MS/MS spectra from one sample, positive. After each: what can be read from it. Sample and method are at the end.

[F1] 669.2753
strong (>30%): 429.1953 549.2403 669.2723 [C36H40F3N2O7+ (precursor)]
medium (5-30%): 173.1010 337.1065 421.1705 609.2145 609.2428 610.2396 [C34H35F3NO6+ loss of C2H5NO] 667.3347
Result: Ion C36H40F3N2O7+; neutral C36H39F3N2O7, RDBE 17; structure open. Elutes at 4.7 min.

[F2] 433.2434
strong (>30%): 189.1111 [C9H17O4+] 227.1271 [C12H19O4+] 245.1381 [C12H21O5+ loss of C9H16O4] 415.2323 [C21H35O8+ loss of H2O] 416.2340
medium (5-30%): 125.0958 [C8H13O+] 171.0994 228.1319 246.1453 397.2251 [C21H33O7+ loss of 2 H2O]
Result: Best ion formula, uncertain: C21H37O9+. Elutes at 4.3 min.

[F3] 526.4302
strong (>30%): 509.4047 [C27H57O8+ loss of NH3] 526.4284
medium (5-30%): 133.0842 177.1086 221.1376 315.2887 327.2016 [C14H31O8+ loss of C13H29N] 465.3781 [C25H53O7+ loss of C2H7NO] 510.4045 [C26H56NO8+ loss of CH4] 511.4143
Result: The ion is C27H60NO8+. Class: Organooxygen compounds. Elutes at 6.8 min.

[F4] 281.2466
strong (>30%): 97.1007 [C7H13+ loss of C11H20O2] 111.1174 [C8H15+ loss of C10H18O2] 245.2268 [C18H29+ loss of 2 H2O] 263.2355 [C18H31O+ loss of H2O] 281.2469 [C18H33O2+ (precursor)]
medium (5-30%): 95.0838 [C7H11+ loss of C11H22O2] 109.1011 [C8H13+ loss of C10H20O2] 125.1336 [C9H17+ loss of C9H16O2] 179.1419 [C12H19O+ loss of C6H14O] 264.2406
Result: Likely formula C18H32O2 ([M+H]+, ion C18H33O2+). Class: Fatty Acyls. Elutes at 7.3 min.

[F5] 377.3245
strong (>30%): 195.1234 [C8H19O5+ loss of C13H26] 377.3278 [C21H45O5+ (precursor)]
medium (5-30%): 89.0606 113.1323 [C8H17+] 127.1498 [C9H19+] 133.0859 177.1115 183.2129 196.1252
weak (<5%): 151.0995
Result: Likely formula C21H44O5 ([M+H]+, ion C21H45O5+). Class: Organooxygen compounds. Elutes at 6.7 min.
Chance of each structure for C21H44O5 [M+H]+: 2-[2-[2-(2-tridecoxyethoxy)ethoxy]ethoxy]ethanol, CCCCCCCCCCCCCOCCOCCOCCOCCO (0.43) | 2-[2-[2-[2-(11-methyldodecoxy)ethoxy]ethoxy]ethoxy]ethanol, CC(C)CCCCCCCCCCOCCOCCOCCOCCO (0.05) | none of these (0.52)

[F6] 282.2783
strong (>30%): 282.2793 [C18H36NO+ (precursor)]
medium (5-30%): 247.2411 [C18H31+ loss of H2O + NH3] 265.2516 [C18H33O+ loss of NH3]
weak (<5%): 97.0853 97.1025 [C7H13+ loss of C11H23NO] 123.1198 212.2039 226.2204 248.2422 266.2436
Result: The ion is C18H36NO+. Elutes at 7.3 min.

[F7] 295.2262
strong (>30%): 95.0843 [C7H11+] 277.2154 [C18H29O2+ loss of H2O] 295.2283 [C18H31O3+ (precursor)]
medium (5-30%): 99.0821 [C6H11O+ loss of C12H20O2] 121.0840 177.1322 189.1139 195.1410 278.2181 293.2070
Result: The ion is C18H31O3+. Elutes at 6.0 min.

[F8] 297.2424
strong (>30%): 183.1388 [C11H19O2+ loss of C7H14O] 279.2322 [C18H31O2+ loss of H2O]
medium (5-30%): 95.0850 [C7H11+] 123.1164 [C9H15+ loss of C9H18O3] 169.1213 [C10H17O2+ loss of C8H16O] 243.2099 [C18H27+ loss of 3 H2O] 251.2356 [C17H31O+ loss of CH2O2] 261.2218 [C18H29O+ loss of 2 H2O] 280.2325 297.2411 [C18H33O3+ (precursor)]
Result: Likely formula C18H32O3 ([M+H]+, ion C18H33O3+). Elutes at 6.4 min.

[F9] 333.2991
strong (>30%): 151.0969 [C6H15O4+ loss of C13H26] 333.2963 [C19H41O4+ (precursor)]
medium (5-30%): 89.0595 99.1157 [C7H15+] 133.0855 152.0996 183.2098 [C13H27+ loss of C6H14O4]
weak (<5%): 85.1030 [C6H13+] 127.1470 149.0596
Result: The ion is C19H41O4+. Class: Organooxygen compounds. Elutes at 6.8 min.

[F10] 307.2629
strong (>30%): 307.2636 [C20H35O2+ (precursor)]
medium (5-30%): 95.0867 [C7H11+] 109.1013 [C8H13+ loss of C12H22O2] 110.1037 121.1008 [C9H13+ loss of C11H22O2] 123.1174 [C9H15+ loss of C11H20O2] 165.1654 [C12H21+ loss of C8H14O2] 195.1331 209.1527 [C13H21O2+ loss of C7H14] 289.2503 [C20H33O+ loss of H2O]
Result: The ion is C20H35O2+. Elutes at 7.5 min.

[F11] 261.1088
strong (>30%): 261.1108 [C13H18NaO4+ (precursor)]
weak (<5%): 159.1171 [C12H15+ loss of CH3NaO4] 167.1545
Result: Likely formula C13H18O4 ([M+Na]+, ion C13H18NaO4+). Class: Benzene and substituted derivatives. This ion alone may not settle the call. Elutes at 7.8 min.

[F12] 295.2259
strong (>30%): 277.2157 [C18H29O2+ loss of H2O] 295.2260 [C18H31O3+ (precursor)]
medium (5-30%): 93.0717 [C7H9+] 99.0783 125.0942 163.1127 [C11H15O+ loss of C7H16O2] 175.1183 189.1108 259.1951 278.2249
Result: The ion is C18H31O3+. Class: Fatty Acyls. Elutes at 6.0 min.

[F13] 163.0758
strong (>30%): 105.0346 [C7H5O+ loss of C3H6O] 163.0755 [C10H11O2+ (precursor)]
weak (<5%): 95.0503 105.0145 106.0331 122.0599 131.9158
Result: The ion is C10H11O2+. Elutes at 5.9 min.
Chance of each structure for C10H10O2 [M+H]+: Benzoylacetone, CC(=O)CC(=O)c1ccccc1 (0.29) | Allyl benzoate, C=CCOC(=O)c1ccccc1 (0.10) | none of these (0.61)

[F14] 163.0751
strong (>30%): 105.0336 [C7H5O+ loss of C3H6O] 163.0753 [C10H11O2+ (precursor)]
weak (<5%): 106.0367
Result: The ion is C10H11O2+. Elutes at 6.1 min.
Chance of each structure: Allyl benzoate, C=CCOC(=O)c1ccccc1 as [M+H]+ (0.38) | Benzoylacetone, CC(=O)CC(=O)c1ccccc1 as [M+H]+ (0.11) | 3-hydroxypropyl benzoate, O=C(OCCCO)c1ccccc1 as [M+H-H2O]+ (0.06) | none of these (0.45)

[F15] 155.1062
strong (>30%): 109.1005 [C8H13+ loss of CH2O2] 155.1060 [C9H15O2+ (precursor)]
medium (5-30%): 95.0857 [C7H11+ loss of C2H4O2] 110.1034 137.0965 [C9H13O+ loss of H2O]
weak (<5%): 99.0410 100.0507 109.0591 119.0835 137.0589
Result: Likely formula C9H14O2 ([M+H]+, ion C9H15O2+). Elutes at 4.3 min.
Chance of each structure for C9H14O2 [M+H]+: 2-nonen-4-olide, CCCCCC1C=CC(=O)O1 (0.43) | 2-butan-2-yl-2,3-dihydropyran-6-one, CCC(C)C1CC=CC(=O)O1 (0.05) | 2-butyl-3-methyl-2H-furan-5-one, CCCCC1OC(=O)C=C1C (0.03) | none of these (0.49)

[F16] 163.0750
strong (>30%): 105.0338 [C7H5O+ loss of C3H6O] 163.0752 [C10H11O2+ (precursor)]
weak (<5%): 106.0358
Result: The ion is C10H11O2+. Possibly formed in the source. Elutes at 6.0 min.

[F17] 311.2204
strong (>30%): 293.2113 [C18H29O3+ loss of H2O]
medium (5-30%): 149.0583 [C9H9O2+ loss of C9H22O2] 189.1070 247.2058 [C17H27O+ loss of CH2O2 + H2O] 275.2018 [C18H27O2+ loss of 2 H2O] 294.2127 295.2325
weak (<5%): 138.1238 277.2194 293.1231
Result: Likely formula C18H30O4 ([M+H]+, ion C18H31O4+). Elutes at 5.6 min.

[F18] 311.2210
strong (>30%): 193.1227 [C12H17O2+ loss of C6H14O2] 293.2133 [C18H29O3+ loss of H2O]
medium (5-30%): 83.0858 [C6H11+] 105.0733 163.0756 [C10H11O2+ loss of C8H20O2] 177.1266 [C12H17O+ loss of C6H14O3] 194.1095 275.1955 291.1970 293.1815
Result: Best ion formula, uncertain: C18H31O4+. Elutes at 5.8 min.

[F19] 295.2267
strong (>30%): 179.1429 [C12H19O+ loss of C6H12O2] 277.2150 [C18H29O2+ loss of H2O]
medium (5-30%): 99.0810 [C6H11O+ loss of C12H20O2] 107.0898 135.1186 [C10H15+ loss of C8H16O3] 180.1441 189.1131 259.2057 [C18H27O+ loss of 2 H2O] 278.2176 295.2255 [C18H31O3+ (precursor)]
Result: C18H30O3, seen as [M+H]+: FA 18:3;O. Elutes at 6.1 min.

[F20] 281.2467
strong (>30%): 97.1019 [C7H13+ loss of C11H20O2] 111.1170 [C8H15+ loss of C10H18O2] 245.2265 [C18H29+ loss of 2 H2O] 263.2361 [C18H31O+ loss of H2O] 281.2456 [C18H33O2+ (precursor)]
medium (5-30%): 125.1331 [C9H17+ loss of C9H16O2] 139.1468 [C10H19+ loss of C8H14O2] 165.1278 [C11H17O+ loss of C7H16O] 167.1463 264.2371
Result: The ion is C18H33O2+. Elutes at 7.3 min.

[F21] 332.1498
strong (>30%): 149.0603 [C9H9O2+ loss of C9H13NO3]
medium (5-30%): 105.0371 150.0672
weak (<5%): 135.0730 215.0161 277.1910 277.2117 295.2298 313.2069 315.1252
Result: Best structure, with high confidence: Diethylene glycol dibenzoate, O=C(OCCOCCOC(=O)c1ccccc1)c1ccccc1 (C18H18O5, [M+NH4]+). Class: Benzene and substituted derivatives. Elutes at 5.4 min.
Chance of each structure for C18H18O5 [M+NH4]+: Diethylene glycol dibenzoate, O=C(OCCOCCOC(=O)c1ccccc1)c1ccccc1 (0.93) | none of these (0.07)

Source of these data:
Sample origin: Homo sapiens
MS platform: maXis
Method: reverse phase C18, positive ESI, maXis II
Clinical group: deceased
Material: skin swab
Extract: 80% methanol
Treatment: decomposition of donor body outdoors
Dataset: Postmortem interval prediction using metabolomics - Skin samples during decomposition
